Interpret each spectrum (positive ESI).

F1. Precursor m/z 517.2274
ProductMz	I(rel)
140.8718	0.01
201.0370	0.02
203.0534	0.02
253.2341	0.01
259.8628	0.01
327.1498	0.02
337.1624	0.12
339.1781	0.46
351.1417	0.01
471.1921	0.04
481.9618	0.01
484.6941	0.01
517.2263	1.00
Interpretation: C22H38NaO12+; most likely C22H38O12 as [M+Na]+. No structure assigned. Estimated probability 0.98. It comes off at 3.8 min.
Fragment ions: m/z 201.0370 C6H10NaO6+ | m/z 203.0534 C6H12NaO6+ | m/z 337.1624 C16H26NaO6+ | m/z 339.1781 C16H28NaO6+ | m/z 517.2263 C22H38NaO12+ (precursor)
Possible structures for C22H38O12 [M+Na]+ (probability): 15% C=CC(C)(CCC=C(C)COC1OC(CO)C(O)C(O)C1O)OC1OC(CO)C(O)C(O)C1O (in silico) | 13% CC(=CCOC1OC(CO)C(O)C(O)C1O)CCC=C(C)COC1OC(CO)C(O)C(O)C1O | 72% not listed

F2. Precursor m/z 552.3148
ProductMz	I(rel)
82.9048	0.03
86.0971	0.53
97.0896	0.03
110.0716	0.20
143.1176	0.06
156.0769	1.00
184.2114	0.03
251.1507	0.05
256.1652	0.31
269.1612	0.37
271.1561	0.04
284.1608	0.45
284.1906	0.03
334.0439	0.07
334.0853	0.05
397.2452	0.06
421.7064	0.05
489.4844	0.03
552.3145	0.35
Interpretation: C25H42N7O7+; most likely C25H41N7O7 as [M+H]+. No structure assigned. Class: Polypeptides. Estimated probability 0.98. It comes off at 3.9 min.
Fragment ions: m/z 86.0971 C5H12N+ | m/z 110.0716 C5H8N3+ | m/z 156.0769 C6H10N3O2+ | m/z 256.1652 C10H20N6O2+• | m/z 284.1608 C13H22N3O4+ | m/z 552.3145 C25H42N7O7+ (precursor)

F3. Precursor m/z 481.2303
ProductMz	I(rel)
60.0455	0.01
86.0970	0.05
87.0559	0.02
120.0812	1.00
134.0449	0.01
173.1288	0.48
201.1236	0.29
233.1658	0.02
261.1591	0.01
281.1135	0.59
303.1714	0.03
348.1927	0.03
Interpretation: C22H33N4O8+; most likely C22H32N4O8 as [M+H]+. No structure assigned. Class: Polypeptides. Estimated probability 1.00. It comes off at 4.2 min.
Fragment ions: m/z 86.0970 C5H12N+ | m/z 120.0812 C8H10N+ | m/z 173.1288 C8H17N2O2+ | m/z 201.1236 C9H17N2O3+ | m/z 281.1135 C13H17N2O5+
Possible structures for C22H32N4O8 [M+H]+ (probability): 15% CC(C)CC(NC(=O)C(N)CO)C(=O)NC(Cc1ccccc1)C(=O)NC(CC(=O)O)C(=O)O (in silico) | 6% CCC(C)C(NC(=O)C(N)CO)C(=O)NC(Cc1ccccc1)C(=O)NC(CC(=O)O)C(=O)O (in silico) | 79% not listed

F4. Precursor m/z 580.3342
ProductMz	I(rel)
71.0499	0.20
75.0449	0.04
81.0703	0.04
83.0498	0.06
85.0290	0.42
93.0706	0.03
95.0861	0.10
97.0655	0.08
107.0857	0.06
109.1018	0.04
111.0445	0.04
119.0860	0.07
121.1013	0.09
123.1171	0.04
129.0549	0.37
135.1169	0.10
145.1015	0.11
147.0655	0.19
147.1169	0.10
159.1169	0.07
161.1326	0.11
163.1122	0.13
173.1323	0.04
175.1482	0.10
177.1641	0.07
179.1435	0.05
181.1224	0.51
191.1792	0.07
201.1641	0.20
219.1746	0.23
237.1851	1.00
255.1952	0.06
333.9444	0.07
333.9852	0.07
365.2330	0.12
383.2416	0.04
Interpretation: C27H50NO12+; most likely C27H46O12 as [M+NH4]+. No structure assigned. Estimated probability 0.91. It comes off at 4.5 min.
Fragment ions: m/z 71.0499 C4H7O+ | m/z 75.0449 C3H7O2+ | m/z 83.0498 C5H7O+ | m/z 85.0290 C4H5O2+ | m/z 95.0861 C7H11+ | m/z 97.0655 C6H9O+ | m/z 107.0857 C8H11+ | m/z 109.1018 C8H13+ | m/z 119.0860 C9H11+ | m/z 121.1013 C9H13+ | m/z 123.1171 C9H15+ | m/z 129.0549 C6H9O3+ | m/z 135.1169 C10H15+ | m/z 145.1015 C11H13+ | m/z 147.0655 C6H11O4+ | m/z 147.1169 C11H15+ | m/z 159.1169 C12H15+ | m/z 161.1326 C12H17+ | m/z 163.1122 C11H15O+ | m/z 175.1482 C13H19+ | m/z 177.1641 C13H21+ | m/z 179.1435 C12H19O+ | m/z 181.1224 C11H17O2+ | m/z 201.1641 C15H21+ | m/z 219.1746 C15H23O+ | m/z 237.1851 C15H25O2+

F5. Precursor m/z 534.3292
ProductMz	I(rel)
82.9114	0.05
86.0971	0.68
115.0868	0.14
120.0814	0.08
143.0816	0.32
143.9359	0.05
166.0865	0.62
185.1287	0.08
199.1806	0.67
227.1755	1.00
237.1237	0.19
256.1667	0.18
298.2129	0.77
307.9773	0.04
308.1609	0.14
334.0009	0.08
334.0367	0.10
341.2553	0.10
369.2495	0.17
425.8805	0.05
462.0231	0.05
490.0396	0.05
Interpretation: C27H44N5O6+; most likely C27H43N5O6 as [M+H]+. No structure assigned. Class: Polypeptides. Estimated probability 1.00. It comes off at 4.6 min.
Fragment ions: m/z 86.0971 C5H12N+ | m/z 115.0868 C5H11N2O+ | m/z 120.0814 C8H10N+ | m/z 143.0816 C6H11N2O2+ | m/z 166.0865 C9H12NO2+ | m/z 185.1287 C9H17N2O2+ | m/z 199.1806 C11H23N2O+ | m/z 227.1755 C12H23N2O2+ | m/z 237.1237 C12H17N2O3+ | m/z 256.1667 C12H22N3O3+ | m/z 298.2129 C15H28N3O3+ | m/z 308.1609 C15H22N3O4+ | m/z 341.2553 C17H33N4O3+ | m/z 369.2495 C18H33N4O4+
Possible structures for C27H43N5O6 [M+H]+ (probability): 8% CC(C)CC(N)C(=O)NC(CC(C)C)C(=O)NC(C)C(=O)NC(C)C(=O)NC(Cc1ccccc1)C(=O)O (in silico) | 3% CCC(C)C(N)C(=O)NC(CC(C)C)C(=O)NC(C)C(=O)NC(C)C(=O)NC(Cc1ccccc1)C(=O)O (in silico) | 89% not listed

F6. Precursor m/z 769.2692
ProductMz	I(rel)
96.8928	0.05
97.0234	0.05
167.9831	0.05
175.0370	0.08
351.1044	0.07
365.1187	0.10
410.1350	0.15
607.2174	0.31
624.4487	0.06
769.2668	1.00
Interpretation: C37H46NaO16+; most likely C37H46O16 as [M+Na]+. No structure assigned. Estimated probability 0.94. It comes off at 4.7 min.
Fragment ions: m/z 175.0370 C8H8NaO3+ | m/z 351.1044 C24H15O3+ | m/z 365.1187 C25H17O3+ | m/z 410.1350 C21H23NaO7+• | m/z 607.2174 C31H36NaO11+ | m/z 769.2668 C37H46NaO16+ (precursor)
Possible structures for C37H46O16 [M+Na]+ (probability): 14% COc1cc(C2OCC3C(c4cc(OC)c(OC(CO)C(O)c5ccc(OC6OC(CO)C(O)C(O)C6O)c(OC)c5)c(OC)c4)OCC23)ccc1O (in silico) | 4% COc1cc(C2OC(c3cc(OC)c(OC(CO)C(O)c4ccc(OC5OC(CO)C(O)C(O)C5O)c(OC)c4)c(OC)c3)C3COCC23)ccc1O | 82% not listed

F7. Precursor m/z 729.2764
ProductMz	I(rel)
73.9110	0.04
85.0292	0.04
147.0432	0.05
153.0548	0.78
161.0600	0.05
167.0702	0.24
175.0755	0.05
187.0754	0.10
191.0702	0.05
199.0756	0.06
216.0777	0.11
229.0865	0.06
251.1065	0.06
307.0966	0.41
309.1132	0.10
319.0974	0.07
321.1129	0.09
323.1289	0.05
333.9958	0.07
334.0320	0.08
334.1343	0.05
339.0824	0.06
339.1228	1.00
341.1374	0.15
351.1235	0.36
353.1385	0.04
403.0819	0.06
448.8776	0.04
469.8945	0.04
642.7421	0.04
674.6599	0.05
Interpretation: Ion formula C37H45O15+; adduct and structure open. Estimated probability 0.92. It comes off at 4.7 min.
Fragment ions: m/z 153.0548 C8H9O3+ | m/z 161.0600 C10H9O2+ | m/z 167.0702 C9H11O3+ | m/z 175.0755 C11H11O2+ | m/z 187.0754 C12H11O2+ | m/z 191.0702 C11H11O3+ | m/z 199.0756 C13H11O2+ | m/z 229.0865 C14H13O3+ | m/z 307.0966 C19H15O4+ | m/z 309.1132 C19H17O4+ | m/z 319.0974 C20H15O4+ | m/z 321.1129 C20H17O4+ | m/z 323.1289 C20H19O4+ | m/z 339.1228 C20H19O5+ | m/z 351.1235 C21H19O5+ | m/z 353.1385 C21H21O5+ | m/z 403.0819 C23H15O7+

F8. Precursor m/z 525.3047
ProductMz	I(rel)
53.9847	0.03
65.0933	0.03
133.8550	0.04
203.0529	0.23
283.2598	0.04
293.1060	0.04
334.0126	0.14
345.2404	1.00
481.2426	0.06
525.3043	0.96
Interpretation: C26H46NaO9+; most likely C26H46O9 as [M+Na]+. No structure assigned. Class: Prenol lipids. Estimated probability 0.92. It comes off at 4.7 min.
Fragment ions: m/z 203.0529 C6H12NaO6+ | m/z 345.2404 C20H34NaO3+ | m/z 481.2426 C23H38NaO9+ | m/z 525.3043 C26H46NaO9+ (precursor)

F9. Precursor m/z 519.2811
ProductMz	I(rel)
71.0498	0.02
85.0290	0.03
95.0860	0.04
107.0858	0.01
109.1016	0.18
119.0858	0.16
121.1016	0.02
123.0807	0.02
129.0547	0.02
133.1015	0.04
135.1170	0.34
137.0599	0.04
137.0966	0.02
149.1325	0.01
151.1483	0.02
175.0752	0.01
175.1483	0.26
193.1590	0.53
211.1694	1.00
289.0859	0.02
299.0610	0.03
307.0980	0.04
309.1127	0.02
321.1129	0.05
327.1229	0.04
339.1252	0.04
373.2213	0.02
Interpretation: C25H43O11+; most likely C25H42O11 as [M+H]+. No structure assigned. Class: Fatty Acyls. Estimated probability 0.93. It comes off at 4.8 min.
Fragment ions: m/z 109.1016 C8H13+ | m/z 119.0858 C9H11+ | m/z 135.1170 C10H15+ | m/z 175.1483 C13H19+ | m/z 193.1590 C13H21O+ | m/z 211.1694 C13H23O2+

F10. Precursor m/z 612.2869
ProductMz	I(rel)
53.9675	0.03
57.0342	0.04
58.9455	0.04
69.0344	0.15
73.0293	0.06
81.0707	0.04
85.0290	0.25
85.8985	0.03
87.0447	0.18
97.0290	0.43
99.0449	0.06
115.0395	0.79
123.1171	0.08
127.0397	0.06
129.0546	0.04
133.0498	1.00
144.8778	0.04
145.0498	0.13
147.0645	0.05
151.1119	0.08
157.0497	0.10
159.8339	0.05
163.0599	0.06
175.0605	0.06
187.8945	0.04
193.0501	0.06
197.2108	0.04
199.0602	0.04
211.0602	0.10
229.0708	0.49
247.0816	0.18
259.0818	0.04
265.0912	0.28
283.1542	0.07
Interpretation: C26H46NO15+; most likely C26H42O15 as [M+NH4]+. No structure assigned. Estimated probability 0.98. It comes off at 5.1 min.
Fragment ions: m/z 69.0344 C4H5O+ | m/z 73.0293 C3H5O2+ | m/z 81.0707 C6H9+ | m/z 85.0290 C4H5O2+ | m/z 87.0447 C4H7O2+ | m/z 97.0290 C5H5O2+ | m/z 99.0449 C5H7O2+ | m/z 115.0395 C5H7O3+ | m/z 123.1171 C9H15+ | m/z 127.0397 C6H7O3+ | m/z 129.0546 C6H9O3+ | m/z 133.0498 C5H9O4+ | m/z 145.0498 C6H9O4+ | m/z 151.1119 C10H15O+ | m/z 157.0497 C7H9O4+ | m/z 163.0599 C6H11O5+ | m/z 175.0605 C7H11O5+ | m/z 193.0501 C10H9O4+ | m/z 199.0602 C9H11O5+ | m/z 211.0602 C10H11O5+ | m/z 229.0708 C10H13O6+ | m/z 247.0816 C10H15O7+ | m/z 259.0818 C11H15O7+ | m/z 283.1542 C15H23O5+

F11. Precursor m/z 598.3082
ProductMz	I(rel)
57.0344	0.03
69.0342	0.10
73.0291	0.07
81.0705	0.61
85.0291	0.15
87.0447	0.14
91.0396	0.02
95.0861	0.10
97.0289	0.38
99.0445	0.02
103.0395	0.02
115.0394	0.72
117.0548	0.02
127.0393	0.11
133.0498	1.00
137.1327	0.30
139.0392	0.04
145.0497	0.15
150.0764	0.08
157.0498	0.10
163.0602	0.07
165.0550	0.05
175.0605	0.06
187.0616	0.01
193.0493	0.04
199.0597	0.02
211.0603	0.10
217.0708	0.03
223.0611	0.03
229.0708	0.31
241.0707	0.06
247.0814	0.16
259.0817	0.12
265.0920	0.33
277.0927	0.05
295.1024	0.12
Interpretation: C26H48NO14+; most likely C26H44O14 as [M+NH4]+. No structure assigned. Class: Prenol lipids. Estimated probability 1.00. It comes off at 5.2 min.
Fragment ions: m/z 69.0342 C4H5O+ | m/z 73.0291 C3H5O2+ | m/z 81.0705 C6H9+ | m/z 85.0291 C4H5O2+ | m/z 87.0447 C4H7O2+ | m/z 95.0861 C7H11+ | m/z 97.0289 C5H5O2+ | m/z 115.0394 C5H7O3+ | m/z 127.0393 C6H7O3+ | m/z 133.0498 C5H9O4+ | m/z 137.1327 C10H17+ | m/z 139.0392 C7H7O3+ | m/z 145.0497 C6H9O4+ | m/z 150.0764 C5H12NO4+ | m/z 157.0498 C7H9O4+ | m/z 163.0602 C6H11O5+ | m/z 165.0550 C9H9O3+ | m/z 175.0605 C7H11O5+ | m/z 211.0603 C10H11O5+ | m/z 229.0708 C10H13O6+ | m/z 241.0707 C11H13O6+ | m/z 247.0814 C10H15O7+ | m/z 259.0817 C11H15O7+ | m/z 265.0920 C10H17O8+ | m/z 277.0927 C11H17O8+ | m/z 295.1024 C11H19O9+

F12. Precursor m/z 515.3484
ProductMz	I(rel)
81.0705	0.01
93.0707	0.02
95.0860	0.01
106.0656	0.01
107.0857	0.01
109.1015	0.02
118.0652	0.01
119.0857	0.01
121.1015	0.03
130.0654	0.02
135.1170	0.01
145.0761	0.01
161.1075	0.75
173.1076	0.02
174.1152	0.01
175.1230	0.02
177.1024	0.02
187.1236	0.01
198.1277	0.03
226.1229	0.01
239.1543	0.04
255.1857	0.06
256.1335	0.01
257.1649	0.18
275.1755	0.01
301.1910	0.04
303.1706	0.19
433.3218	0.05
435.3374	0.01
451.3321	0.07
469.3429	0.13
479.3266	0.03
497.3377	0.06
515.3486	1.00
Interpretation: Ion C30H47N2O5+; neutral C30H46N2O5, RDBE 9; structure open. It comes off at 5.2 min.
Fragment ions: m/z 121.1015 C9H13+ | m/z 161.1075 C10H13N2+ | m/z 239.1543 C16H19N2+ | m/z 255.1857 C17H23N2+ | m/z 257.1649 C16H21N2O+ | m/z 301.1910 C18H25N2O2+ | m/z 303.1706 C17H23N2O3+ | m/z 433.3218 C29H41N2O+ | m/z 469.3429 C29H45N2O3+ | m/z 497.3377 C30H45N2O4+ | m/z 515.3486 C30H47N2O5+ (precursor)

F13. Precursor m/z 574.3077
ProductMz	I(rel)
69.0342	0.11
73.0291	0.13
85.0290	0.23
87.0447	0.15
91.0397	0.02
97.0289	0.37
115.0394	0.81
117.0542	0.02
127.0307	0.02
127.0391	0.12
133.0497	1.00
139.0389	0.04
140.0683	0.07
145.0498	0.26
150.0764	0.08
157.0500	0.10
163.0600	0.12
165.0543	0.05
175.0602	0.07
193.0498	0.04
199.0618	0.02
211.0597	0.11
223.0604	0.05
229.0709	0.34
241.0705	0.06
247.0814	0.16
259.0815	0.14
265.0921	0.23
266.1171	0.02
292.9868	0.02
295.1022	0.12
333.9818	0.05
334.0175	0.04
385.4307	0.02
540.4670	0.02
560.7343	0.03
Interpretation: C24H48NO14+; most likely C24H44O14 as [M+NH4]+. No structure assigned. Class: Fatty Acyls. Estimated probability 0.99. It comes off at 5.2 min.
Fragment ions: m/z 69.0342 C4H5O+ | m/z 73.0291 C3H5O2+ | m/z 85.0290 C4H5O2+ | m/z 87.0447 C4H7O2+ | m/z 97.0289 C5H5O2+ | m/z 115.0394 C5H7O3+ | m/z 127.0391 C6H7O3+ | m/z 133.0497 C5H9O4+ | m/z 145.0498 C6H9O4+ | m/z 150.0764 C5H12NO4+ | m/z 157.0500 C7H9O4+ | m/z 163.0600 C6H11O5+ | m/z 175.0602 C7H11O5+ | m/z 223.0604 C11H11O5+ | m/z 229.0709 C10H13O6+ | m/z 247.0814 C10H15O7+ | m/z 259.0815 C11H15O7+ | m/z 265.0921 C10H17O8+ | m/z 295.1022 C11H19O9+

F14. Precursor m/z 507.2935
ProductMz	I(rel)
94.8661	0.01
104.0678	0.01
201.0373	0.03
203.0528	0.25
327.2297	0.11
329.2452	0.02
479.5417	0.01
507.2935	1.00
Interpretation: C26H44NaO8+; most likely C26H44O8 as [M+Na]+. No structure assigned. Class: Prenol lipids. Estimated probability 0.99. It comes off at 5.3 min.
Fragment ions: m/z 201.0373 C6H10NaO6+ | m/z 203.0528 C6H12NaO6+ | m/z 327.2297 C20H32NaO2+ | m/z 329.2452 C20H34NaO2+ | m/z 507.2935 C26H44NaO8+ (precursor)

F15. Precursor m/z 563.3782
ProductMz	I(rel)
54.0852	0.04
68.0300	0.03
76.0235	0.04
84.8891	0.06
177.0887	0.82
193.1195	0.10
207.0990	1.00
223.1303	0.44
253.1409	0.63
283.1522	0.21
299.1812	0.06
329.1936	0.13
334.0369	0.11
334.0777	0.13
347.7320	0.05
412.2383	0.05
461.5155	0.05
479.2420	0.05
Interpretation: Not annotated. It comes off at 5.6 min.

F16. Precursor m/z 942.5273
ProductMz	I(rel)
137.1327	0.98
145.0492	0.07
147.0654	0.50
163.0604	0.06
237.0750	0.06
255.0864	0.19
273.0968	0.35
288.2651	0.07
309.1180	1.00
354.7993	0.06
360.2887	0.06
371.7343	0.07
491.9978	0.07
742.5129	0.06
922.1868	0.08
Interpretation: C44H80NO20+; most likely C22H38O10 as [2M+NH4]+. No structure assigned. Another ion of the same compound would help confirm this. Estimated probability 0.91. It comes off at 5.7 min.
Fragment ions: m/z 137.1327 C10H17+ | m/z 145.0492 C6H9O4+ | m/z 147.0654 C6H11O4+ | m/z 163.0604 C6H11O5+ | m/z 255.0864 C12H15O6+ | m/z 273.0968 C12H17O7+ | m/z 309.1180 C12H21O9+ | m/z 742.5129 C40H72NO11+

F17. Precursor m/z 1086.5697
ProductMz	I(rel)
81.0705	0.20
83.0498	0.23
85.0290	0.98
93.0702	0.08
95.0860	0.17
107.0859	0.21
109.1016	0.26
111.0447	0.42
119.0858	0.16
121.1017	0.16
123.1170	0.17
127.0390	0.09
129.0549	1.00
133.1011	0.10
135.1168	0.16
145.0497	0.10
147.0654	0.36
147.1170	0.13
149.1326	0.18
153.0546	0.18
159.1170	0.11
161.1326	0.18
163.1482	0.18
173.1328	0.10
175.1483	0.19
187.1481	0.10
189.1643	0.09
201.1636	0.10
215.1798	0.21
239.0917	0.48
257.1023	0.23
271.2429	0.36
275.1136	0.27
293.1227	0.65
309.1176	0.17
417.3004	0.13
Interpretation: Ion formula C50H88NO24+; adduct and structure open. Class: Prenol lipids. Estimated probability 1.00. It comes off at 5.7 min.
Fragment ions: m/z 81.0705 C6H9+ | m/z 83.0498 C5H7O+ | m/z 85.0290 C4H5O2+ | m/z 93.0702 C7H9+ | m/z 95.0860 C7H11+ | m/z 107.0859 C8H11+ | m/z 109.1016 C8H13+ | m/z 111.0447 C6H7O2+ | m/z 119.0858 C9H11+ | m/z 121.1017 C9H13+ | m/z 123.1170 C9H15+ | m/z 127.0390 C6H7O3+ | m/z 129.0549 C6H9O3+ | m/z 133.1011 C10H13+ | m/z 135.1168 C10H15+ | m/z 145.0497 C6H9O4+ | m/z 147.0654 C6H11O4+ | m/z 147.1170 C11H15+ | m/z 149.1326 C11H17+ | m/z 153.0546 C8H9O3+ | m/z 159.1170 C12H15+ | m/z 161.1326 C12H17+ | m/z 163.1482 C12H19+ | m/z 173.1328 C13H17+ | m/z 175.1483 C13H19+ | m/z 187.1481 C14H19+ | m/z 189.1643 C14H21+ | m/z 215.1798 C16H23+ | m/z 239.0917 C12H15O5+ | m/z 257.1023 C12H17O6+ | m/z 271.2429 C20H31+ | m/z 275.1136 C12H19O7+ | m/z 293.1227 C22H15N+• | m/z 309.1176 C22H15NO+• | m/z 417.3004 C26H41O4+

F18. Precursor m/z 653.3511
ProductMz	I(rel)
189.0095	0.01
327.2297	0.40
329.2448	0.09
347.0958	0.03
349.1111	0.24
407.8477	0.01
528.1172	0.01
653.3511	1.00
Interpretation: C32H54NaO12+; most likely C32H54O12 as [M+Na]+. No structure assigned. Class: Prenol lipids. Estimated probability 0.98. It comes off at 5.7 min.
Fragment ions: m/z 327.2297 C20H32NaO2+ | m/z 347.0958 C12H20NaO10+ | m/z 349.1111 C12H22NaO10+ | m/z 653.3511 C32H54NaO12+ (precursor)

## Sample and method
Sample origin: Nicotiana tabacum
Mass spectrometer: Orbitrap Fusion
Setting: botanical garden, adult live plants
Material: leaf
Study: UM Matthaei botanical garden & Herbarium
